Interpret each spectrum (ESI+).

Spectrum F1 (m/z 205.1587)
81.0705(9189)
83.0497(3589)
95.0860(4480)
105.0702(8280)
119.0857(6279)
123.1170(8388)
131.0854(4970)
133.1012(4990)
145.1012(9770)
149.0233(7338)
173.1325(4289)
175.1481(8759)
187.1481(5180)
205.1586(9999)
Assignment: The ion is C14H21O+. Energy setting: 27.5.
Peak assignments: 81.0705 C6H9+; 83.0497 C5H7O+; 95.0860 C7H11+; 105.0702 C8H9+; 119.0857 C9H11+ loss of C5H10O; 123.1170 C9H15+ loss of C5H6O; 131.0854 C10H11+ loss of C4H10O; 133.1012 C10H13+ loss of C4H8O; 145.1012 C11H13+ loss of C3H8O; 173.1325 C13H17+ loss of CH4O; 175.1481 C13H19+ loss of CH2O; 187.1481 C14H19+ loss of H2O; 205.1586 precursor

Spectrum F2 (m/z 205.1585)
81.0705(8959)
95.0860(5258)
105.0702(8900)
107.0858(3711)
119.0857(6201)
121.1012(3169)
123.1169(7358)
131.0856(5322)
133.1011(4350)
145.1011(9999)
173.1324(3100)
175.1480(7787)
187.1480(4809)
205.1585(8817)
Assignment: The ion is C14H21O+. Energy setting: 27.5.
Peak assignments: 81.0705 C6H9+; 95.0860 C7H11+; 105.0702 C8H9+; 107.0858 C8H11+ loss of C6H10O; 119.0857 C9H11+ loss of C5H10O; 121.1012 C9H13+ loss of C5H8O; 123.1169 C9H15+ loss of C5H6O; 131.0856 C10H11+ loss of C4H10O; 133.1011 C10H13+ loss of C4H8O; 145.1011 C11H13+ loss of C3H8O; 173.1324 C13H17+ loss of CH4O; 175.1480 C13H19+ loss of CH2O; 187.1480 C14H19+ loss of H2O; 205.1585 precursor

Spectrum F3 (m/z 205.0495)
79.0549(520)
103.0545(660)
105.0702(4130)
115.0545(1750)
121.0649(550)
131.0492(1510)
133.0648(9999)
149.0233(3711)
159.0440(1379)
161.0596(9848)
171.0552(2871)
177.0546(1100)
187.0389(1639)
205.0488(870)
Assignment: Ion C11H9O4+, likely [M+H]+ of C11H8O4; structure open. Energy setting: 27.5.
Peak assignments: 103.0545 C8H7+; 105.0702 C8H9+ loss of C3O4; 115.0545 C9H7+ loss of C2H2O4; 121.0649 C8H9O+ loss of C3O3; 131.0492 C9H7O+ loss of C2H2O3; 133.0648 C9H9O+ loss of C2O3; 149.0233 C8H5O3+ loss of C3H4O; 159.0440 C10H7O2+ loss of CH2O2; 161.0596 C10H9O2+ loss of CO2; 177.0546 C10H9O3+ loss of CO; 187.0389 C11H7O3+ loss of H2O; 205.0488 precursor

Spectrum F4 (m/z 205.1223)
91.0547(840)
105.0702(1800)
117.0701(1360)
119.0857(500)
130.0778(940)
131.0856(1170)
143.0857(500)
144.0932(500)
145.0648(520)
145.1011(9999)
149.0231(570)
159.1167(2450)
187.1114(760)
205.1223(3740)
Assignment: The ion is C13H17O2+. Energy setting: 27.5.
Peak assignments: 91.0547 C7H7+; 105.0702 C8H9+; 117.0701 C9H9+ loss of C4H8O2; 119.0857 C9H11+ loss of C4H6O2; 131.0856 C10H11+ loss of C3H6O2; 143.0857 C11H11+ loss of C2H6O2; 145.0648 C10H9O+ loss of C3H8O; 145.1011 C11H13+ loss of C2H4O2; 159.1167 C12H15+ loss of CH2O2; 187.1114 C13H15O+ loss of H2O; 205.1223 precursor

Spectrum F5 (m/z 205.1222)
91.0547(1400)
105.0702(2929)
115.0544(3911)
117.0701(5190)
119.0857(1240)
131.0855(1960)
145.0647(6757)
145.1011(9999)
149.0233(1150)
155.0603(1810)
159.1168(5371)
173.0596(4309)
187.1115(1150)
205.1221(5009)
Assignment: The ion is C13H17O2+. Energy setting: 27.5.
Peak assignments: 91.0547 C7H7+; 105.0702 C8H9+; 115.0544 C9H7+ loss of C4H10O2; 117.0701 C9H9+ loss of C4H8O2; 119.0857 C9H11+ loss of C4H6O2; 131.0855 C10H11+ loss of C3H6O2; 145.0647 C10H9O+ loss of C3H8O; 145.1011 C11H13+ loss of C2H4O2; 159.1168 C12H15+ loss of CH2O2; 187.1115 C13H15O+ loss of H2O; 205.1221 precursor

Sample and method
Organism listed for the study: Stachyurus yunnanensis
Mass spectrometer: Q Exactive
Dataset: Reference metabolome of Stachyurus yunnanensis, several tissues, redundant spectra removed
